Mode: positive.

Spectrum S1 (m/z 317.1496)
300.1420[17], 299.1387[100] = C17H19N2O3+ loss of H2O, 299.1024[31], 271.1432[10] = C16H19N2O2+ loss of CH2O2, 271.1072[12] = C15H15N2O3+ loss of C2H6O, 257.1282[18] = C15H17N2O2+ loss of C2H4O2, 257.0916[16] = C14H13N2O3+ loss of C3H8O, 242.1050[16] = C14H14N2O2+•, 109.1010[9] = C8H13+, 99.0440[12] = C5H7O2+
Annotation: C17H21N2O4+; most likely C17H20N2O4 as [M+H]+. No structure assigned. RT = 218 s

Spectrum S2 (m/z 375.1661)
358.1387[30] = C18H20N3O5+ loss of NH3, 340.1292[55] = C18H18N3O4+ loss of H2O + NH3, 314.1495[29] = C17H20N3O3+ loss of CH3NO2, 304.1374[17], 303.1339[80] = C16H19N2O4+ loss of C2H4N2O, 286.1257[14], 285.1228[100] = C16H17N2O3+ loss of C2H6N2O2, 243.1125[67] = C14H15N2O2+, 226.0849[14] = C12H10N4O+•, 91.8912[15]
Annotation: C18H23N4O5+; most likely C18H22N4O5 as [M+H]+. No structure assigned. RT = 174 s

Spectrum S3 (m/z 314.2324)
314.2323[34] = C17H32NO4+ (precursor), 297.1229[8], 269.1277[8], 255.1590[7] = C14H23O4+ loss of C3H9N, 255.1126[21], 240.0891[5], 227.1175[12], 149.0597[8] = C9H9O2+, 85.0284[100] = C4H5O2+, 60.0811[11] = C3H10N+
Annotation: acylcarnitine; CAR 10:1; C17H31NO4; [M+H]+. RT = 228 s

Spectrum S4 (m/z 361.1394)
361.1388[43] = C18H21N2O6+ (precursor), 333.1444[20] = C17H21N2O5+ loss of CO, 301.1184[45] = C16H17N2O4+ loss of C2H4O2, 283.1073[47] = C16H15N2O3+ loss of C2H6O3, 273.1229[100] = C15H17N2O3+ loss of C3H4O3, 255.1129[38] = C15H15N2O2+, 213.1236[19] = C10H17N2O3+, 158.9640[19], 90.9766[46], 70.0654[42] = C4H8N+
Annotation: C18H21N2O6+; most likely C18H20N2O6 as [M+H]+. No structure assigned. RT = 163 s.
Ranked candidates for C18H20N2O6 [M+H]+: CC1=C(CCC(=O)O)C(=Cc2[nH]c(C=O)c(C)c2CCC(=O)O)NC1=O (in silico): 0.09; Cc1c(-c2[nH]c(C=O)c(CCC(=O)O)c2C)[nH]c(C=O)c1CCC(=O)O (in silico): 0.03; Cc1c(C=O)[nH]c(-c2[nH]c(C=O)c(C)c2CCC(=O)O)c1CCC(=O)O (in silico): 0.03; something else: 0.85

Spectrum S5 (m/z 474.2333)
474.2326[17] = C22H36NO10+ (precursor), 261.1164[8], 260.1126[100] = C11H18NO6+, 216.1234[30] = C10H18NO4+, 203.0551[24] = C8H11O6+, 159.0650[11] = C7H11O4+, 123.1169[43] = C9H15+, 115.0391[17] = C5H7O3+, 84.0809[13] = C5H10N+, 81.0699[11] = C6H9+
Annotation: Best ion formula, uncertain: C22H36NO10+. RT = 160 s

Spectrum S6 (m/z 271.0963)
271.0961[100] = C16H15O4+ (precursor), 228.0774[11] = C14H12O3+•, 211.0753[38] = C14H11O2+ loss of C2H4O2, 196.0520[6] = C13H8O2+•, 183.0806[23] = C13H11O+ loss of C3H4O3, 165.0698[19] = C13H9+, 155.0853[6] = C12H11+, 119.0491[7] = C8H7O+, 91.0541[7] = C7H7+, 90.9766[11]
Annotation: C16H15O4+; most likely C16H14O4 as [M+H]+. No structure assigned. RT = 191 s.
Ranked candidates for C16H14O4 [M+H]+: COc1cc(C=Cc2ccc(O)cc2)cc(C=O)c1O (in silico): 0.12; COc1cc(C=Cc2ccc(O)c(C=O)c2)ccc1O: 0.04; something else: 0.84

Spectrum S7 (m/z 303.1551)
225.1238[9] = C11H17N2O3+ loss of C2H6O3, 215.1387[9] = C10H19N2O3+ loss of C3H4O3, 172.0607[27] = C7H10NO4+, 144.0656[48] = C6H10NO3+, 132.1022[20] = C6H14NO2+, 102.0550[100] = C4H8NO2+, 91.8915[17], 90.9766[79], 86.0964[95] = C5H12N+, 74.0967[10] = C4H12N+
Annotation: C13H23N2O6+; most likely C13H22N2O6 as [M+H]+. No structure assigned. Likely class: Carboxylic acids and derivatives. RT = 159 s

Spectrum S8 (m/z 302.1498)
285.1231[58] = C16H17N2O3+ loss of NH3, 170.0600[23] = C11H8NO+, 160.0950[12], 159.0916[100] = C10H11N2+, 144.0810[17] = C10H10N+, 132.0810[20] = C9H10N+, 130.0653[13], 116.0706[26], 114.0550[26], 70.0654[23]
Annotation: Level 3: C16H19N3O3 | [M+H]+ | trp-pro or isomer | NC(Cc1c[nH]c2ccccc12)C(=O)N1CCCC1C(=O)O. RT = 149 s

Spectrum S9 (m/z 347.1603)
316.1369[6], 315.1332[36] = C17H19N2O4+ loss of CH4O, 295.2268[8], 284.1110[19], 283.1077[100] = C16H15N2O3+ loss of C2H8O2, 268.0842[8], 256.1163[12], 255.1125[55] = C15H15N2O2+ loss of C3H8O3, 241.0969[38] = C14H13N2O2+, 226.0730[8]
Annotation: C18H23N2O5+; most likely C18H22N2O5 as [M+H]+. No structure assigned. RT = 217 s

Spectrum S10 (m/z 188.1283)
171.1377[18], 170.1175[100] = C9H16NO2+ loss of H2O, 153.0908[37] = C9H13O2+ loss of H2O + NH3, 135.0807[32] = C9H11O+ loss of 2 H2O + NH3, 125.0962[84] = C8H13O+ loss of CH5NO2, 111.0803[32] = C7H11O+ loss of C2H7NO2, 107.0853[42] = C8H11+ loss of CH7NO3, 97.1012[42] = C7H13+ loss of C2H5NO3, 83.0856[23] = C6H11+, 71.0494[43] = C4H7O+
Annotation: Ion formula C9H18NO3+; adduct and structure open. RT = 151 s.
Ranked candidates for C9H17NO3 [M+H]+: 9-amino-9-oxononanoic acid, NC(=O)CCCCCCCC(=O)O: 0.06; 8-amino-7-oxononanoic acid, CC(N)C(=O)CCCCCC(=O)O: 0.04; something else: 0.90

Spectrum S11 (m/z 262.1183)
246.0953[18], 245.0918[100] = C13H13N2O3+ loss of NH3, 203.0817[19] = C11H11N2O2+ loss of C2H5NO, 170.0599[37] = C11H8NO+ loss of C2H8N2O2, 160.0948[10], 159.0915[73] = C10H11N2+ tryptophan immonium, 145.0840[12], 144.0808[80] = C10H10N+, 132.0809[27] = C9H10N+ (*Cc1c[nH]c2ccccc12), 130.0652[15] = C9H8N+ indolylmethyl (quinolinium)
Annotation: Neutral formula C13H15N3O3 ([M+H]+); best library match Trp-gly, SMILES c1ccc2c(CC(N)C(=O)NCC(=O)O)c[nH]c2c1. No standard was run, so an isomer is possible. RT = 73 s

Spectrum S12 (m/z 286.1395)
253.3067[4], 212.1109[11], 211.1077[100] = C10H15N2O3+ loss of C2H5NO2, 169.0972[27] = C8H13N2O2+, 141.1024[44] = C7H13N2O+, 113.1073[5] = C6H13N2+, 85.0397[4], 84.0148[4], 71.0310[3], 57.9217[3]
Annotation: C12H20N3O5+; most likely C12H19N3O5 as [M+H]+. No structure assigned. RT = 60 s.
Ranked candidates for C12H19N3O5 [M+H]+: CC(C)CC1NC(=O)C(CC(=O)NCC(=O)O)NC1=O (in silico): 0.20; something else: 0.80

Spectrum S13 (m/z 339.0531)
339.0530[4] = C15H15O7S+ (precursor), 243.1011[8] = C15H15O3+ loss of O4S, 229.0162[4], 203.0010[24] = C7H7O5S+, 149.0597[15] = C9H9O2+, 137.0598[9] = C8H9O2+, 131.0493[18] = C9H7O+, 124.0473[9], 123.0441[100] = C7H7O2+, 103.0544[4]
Annotation: Best ion formula, uncertain: C15H15O7S+. RT = 196 s

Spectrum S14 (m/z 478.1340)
303.1053[20], 302.1019[100] = C16H16NO5+, 284.0913[25] = C16H14NO4+, 258.1122[7] = C15H16NO3+, 257.0999[10], 256.0965[62] = C15H14NO3+, 228.1017[11] = C14H14NO2+, 136.0758[11] = C8H10NO+, 113.0233[8] = C5H5O3+, 85.0284[13] = C4H5O2+
Annotation: Ion formula C22H24NO11+; adduct and structure open. RT = 177 s

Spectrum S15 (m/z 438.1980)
223.1075[34] = C11H15N2O3+, 221.1284[9] = C12H17N2O2+, 216.0978[29] = C8H14N3O4+, 198.0878[19] = C8H12N3O3+, 188.1030[42] = C7H14N3O3+, 171.0763[24] = C7H11N2O3+, 143.0815[27] = C6H11N2O2+, 129.0658[10] = C5H9N2O2+, 120.0808[100] = C8H10N+, 74.0602[28] = C3H8NO+
Annotation: C19H28N5O7+; most likely C19H27N5O7 as [M+H]+. No structure assigned. RT = 68 s.
Ranked candidates for C19H27N5O7 [M+H]+: CC(O)C(NC(=O)C(N)CC(N)=O)C(=O)NC(Cc1ccccc1)C(=O)NCC(=O)O (in silico): 0.18; something else: 0.82

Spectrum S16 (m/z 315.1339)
297.1230[39] = C17H17N2O3+ loss of H2O, 287.1387[41] = C16H19N2O3+ loss of CO, 272.1153[18] = C15H16N2O3+•, 270.1122[18] = C16H16NO3+ loss of CH3NO, 269.1282[53] = C16H17N2O2+ loss of CH2O2, 255.1125[51] = C15H15N2O2+ loss of C2H4O2, 253.1332[17] = C16H17N2O+ loss of CH2O3, 228.1212[15], 227.1177[100] = C14H15N2O+ loss of C3H4O3, 210.0914[22] = C14H12NO+
Annotation: C17H19N2O4+; most likely C17H18N2O4 as [M+H]+. No structure assigned. RT = 197 s.
Ranked candidates for C17H18N2O4 [M+H]+: C=CC1=C(C)C(=O)NC1=Cc1[nH]c(C=O)c(CCC(=O)O)c1C: 0.18; C=CC1=C(C)C(=Cc2[nH]c(C=O)c(CCC(=O)O)c2C)NC1=O: 0.09; something else: 0.73

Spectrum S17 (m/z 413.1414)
282.1028[10], 281.0990[83] = C10H13N6O4+ (*n1cnc2c(NC(=O)NC(C(=O)O)C(C)O)ncnc21), 163.0434[4], 162.0409[77] = C6H4N5O+, 137.0652[5], 137.0589[2] = C8H9O2+, 136.0620[100] = C5H6N5+ protonated adenine, 120.0656[21] = C4H10NO3+ (*NC(C(=O)O)C(C)O), 74.0602[2] = C3H8NO+
Annotation: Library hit: N6-Threonylcarbamoyladenosine; C15H20N6O8; [M+H]+; n1cnc2c(ncn2C2OC(CO)C(O)C2O)c1NC(=O)NC(C(=O)O)C(C)O. Stereochemistry is not determined. RT = 126 s

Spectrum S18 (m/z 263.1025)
221.0918[23] = C11H13N2O3+ loss of C2H2O, 203.0820[19] = C11H11N2O2+ loss of C2H4O2, 175.0867[39] = C10H11N2O+ loss of C3H4O3, 158.0602[10] = C10H8NO+, 157.0760[86] = C10H9N2+, 130.0656[8] = C9H8N+, 121.0843[6], 120.0808[71] = C8H10N+, 116.0706[100] = C5H10NO2+, 70.0654[10] = C4H8N+
Annotation: Ion formula C13H15N2O4+; adduct and structure open. RT = 134 s.
Ranked candidates for C13H14N2O4 [M+H]+: CC(=O)N1C(C(=O)O)CC2(O)c3ccccc3NC12: 0.16; something else: 0.84

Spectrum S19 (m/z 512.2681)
387.2527[24] = C24H35O4+, 351.2312[10] = C24H31O2+, 208.0640[14] = C7H14NO4S+, 159.1167[10] = C12H15+, 147.1170[10] = C11H15+, 145.1014[11] = C11H13+, 126.0220[100] = C2H8NO3S+, 105.0699[9] = C8H9+, 95.0855[14] = C7H11+, 93.0698[10] = C7H9+
Annotation: Ion formula C26H42NO7S+; adduct and structure open. RT = 210 s

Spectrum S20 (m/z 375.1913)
315.1336[36] = C17H19N2O4+ loss of C3H8O, 303.1336[14] = C16H19N2O4+ loss of C4H8O, 298.1264[15], 297.1231[71] = C17H17N2O3+ loss of C3H10O2, 285.1230[30] = C16H17N2O3+ loss of C4H10O2, 256.1161[17], 255.1125[100] = C15H15N2O2+, 243.1125[34] = C14H15N2O2+, 240.0892[12] = C14H12N2O2+•, 227.1176[13] = C14H15N2O+
Annotation: C20H27N2O5+; most likely C20H26N2O5 as [M+H]+. No structure assigned. RT = 227 s

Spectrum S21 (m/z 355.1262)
339.0530[24], 259.0965[6] = C15H15O4+ loss of C2H5N2NaO, 229.0163[6], 220.9346[4], 203.0011[30], 149.0597[13] = C9H9O2+, 137.0600[8] = C8H9O2+, 131.0493[17] = C9H7O+, 123.0441[100] = C7H7O2+, 90.9765[8]
Annotation: C17H20N2NaO5+; most likely C17H20N2O5 as [M+Na]+. No structure assigned. Another ion of the same compound would help confirm this. RT = 195 s

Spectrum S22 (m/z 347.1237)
347.1234[100] = C17H19N2O6+ (precursor), 301.1179[29] = C16H17N2O4+ loss of CH2O2, 287.1017[31] = C15H15N2O4+ loss of C2H4O2, 269.0921[19] = C15H13N2O3+ loss of C2H6O3, 241.0969[32] = C14H13N2O2+, 226.0857[29] = C14H12NO2+, 182.0813[20] = C9H12NO3+, 166.0498[17] = C8H8NO3+, 164.0704[16] = C9H10NO2+, 138.0553[23] = C7H8NO2+
Annotation: Best ion formula, uncertain: C17H19N2O6+. RT = 154 s.
Ranked candidates for C17H18N2O6 [M+H]+: O=Cc1cc(CCC(=O)O)c(Cc2[nH]c(C=O)cc2CCC(=O)O)[nH]1: 0.13; something else: 0.87

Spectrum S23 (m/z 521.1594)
345.1115[11], 265.1543[6] = C14H21N2O3+, 178.0582[13], 177.0546[100] = C10H9O3+, 146.0314[3], 145.0285[27] = C9H5O2+, 117.0337[3], 91.8910[2]
Annotation: C24H29N2O9S+; most likely C24H28N2O9S as [M+H]+. No structure assigned. RT = 187 s.
Ranked candidates for C24H28N2O9S [M+H]+: COc1cc(C=CC(=O)NCCCCNC(=O)C=Cc2ccc(OS(=O)(=O)O)c(OC)c2)ccc1O (in silico): 0.14; something else: 0.86

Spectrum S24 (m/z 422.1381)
302.1205[18], 301.1181[100] = C16H17N2O4+, 284.1120[11], 283.1073[57] = C16H15N2O3+, 273.1230[9] = C15H17N2O3+, 256.1164[14], 255.1127[80] = C15H15N2O2+, 241.0967[20] = C14H13N2O2+, 241.0643[11], 226.0733[11] = C13H10N2O2+•
Annotation: C19H24N3O6S+; most likely C19H23N3O6S as [M+H]+. No structure assigned. RT = 148 s

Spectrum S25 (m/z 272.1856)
272.1854[100] = C14H26NO4+ (precursor), 174.9004[5], 140.1435[6] = C9H18N+, 124.1201[4], 123.1169[24] = C9H15+, 115.0390[5] = C5H7O3+, 90.9766[10], 84.0808[6] = C5H10N+, 81.0700[8] = C6H9+, 58.0655[85] = C3H8N+
Annotation: C14H26NO4+; most likely C14H25NO4 as [M+H]+. No structure assigned. RT = 133 s.
Ranked candidates for C14H25NO4 [M+H]+: COC(=O)CCC(=O)OC1CC(C)(C)NC(C)(C)C1: 0.25; CC1(C)CC(OC(=O)CCCC(=O)O)CC(C)(C)N1: 0.23; CC(CC(=O)OC1CC(C)(C)NC(C)(C)C1)C(=O)O: 0.04; something else: 0.48

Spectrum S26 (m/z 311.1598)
311.1598[100] = C15H23N2O5+ (precursor), 269.1491[5] = C13H21N2O4+ loss of C2H2O, 154.0862[4] = C8H12NO2+, 140.0707[20] = C7H10NO2+, 130.0864[11] = C6H12NO2+, 126.0914[4] = C7H12NO+, 86.0964[5] = C5H12N+, 85.0648[2] = C5H9O+, 84.0808[22] = C5H10N+, 60.0448[3] = C2H6NO+
Annotation: C15H23N2O5+; most likely C15H22N2O5 as [M+H]+. No structure assigned. RT = 62 s.
Ranked candidates for C15H22N2O5 [M+H]+: COc1cn(CCCCC(NC(C)=O)C(=O)O)c(C)cc1=O (in silico): 0.07; CCc1c(O)c(=O)ccn1CCCCC(NC(C)=O)C(=O)O (in silico): 0.03; something else: 0.90

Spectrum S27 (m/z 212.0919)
212.0917[27] = C10H14NO4+ (precursor), 195.0843[5], 194.0814[49] = C10H12NO3+ loss of H2O, 153.0917[5] = C9H13O2+ loss of CHNO2, 153.0741[6], 152.0706[100] = C8H10NO2+ loss of C2H4O2, 134.0599[4] = C8H8NO+ loss of C2H6O3, 126.1276[4], 88.0756[9] = C4H10NO+, 84.9596[6]
Annotation: C10H14NO4+; most likely C10H13NO4 as [M+H]+. No structure assigned. RT = 137 s.
Ranked candidates for C10H13NO4 [M+H]+: CC(=O)OCc1c(CO)cnc(C)c1O: 0.08; CC(=O)OCc1cnc(C)c(O)c1CO (in silico): 0.03; something else: 0.89

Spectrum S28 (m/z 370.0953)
353.0684[28] = C16H17O7S+ loss of NH3, 241.0856[8] = C15H13O3+, 227.1066[10] = C15H15O2+, 187.0061[8] = C7H7O4S+, 154.0579[7], 153.0546[100] = C8H9O3+, 133.0649[18] = C9H9O+, 130.0504[5], 107.0491[31] = C7H7O+, 91.8919[5]
Annotation: C16H20NO7S+; most likely C16H16O7S as [M+NH4]+. No structure assigned. RT = 197 s

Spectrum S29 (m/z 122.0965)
122.0964[6] = C8H12N+ (precursor), 106.0732[11], 105.0699[100] = C8H9+ loss of NH3, 100.0242[2], 79.0543[3], 79.0180[2], 70.0128[3]
Annotation: Ion formula C8H12N+; adduct and structure open. Likely class: Benzene and substituted derivatives. RT = 43 s

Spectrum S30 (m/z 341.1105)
341.1106[74] = C16H18N2NaO5+ (precursor), 325.0877[23], 324.0843[100] = C16H15NNaO5+ loss of NH3, 323.0999[32] = C16H16N2NaO4+ loss of H2O, 297.1206[44] = C15H18N2NaO3+ loss of CO2, 279.1107[24] = C15H16N2NaO2+ loss of CH2O3, 224.0915[24] = C11H14NO4+, 206.0422[12] = C8H9NNaO4+, 123.0441[16] = C7H7O2+, 90.9765[15]
Annotation: Ion formula C16H18N2NaO5+; adduct and structure open. Another ion of the same compound would help confirm this. RT = 198 s

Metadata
Sample origin: Mus sp.
Instrument: Q Exactive
Material: large intestine lumen contents
Title: Mice GI lumen contents
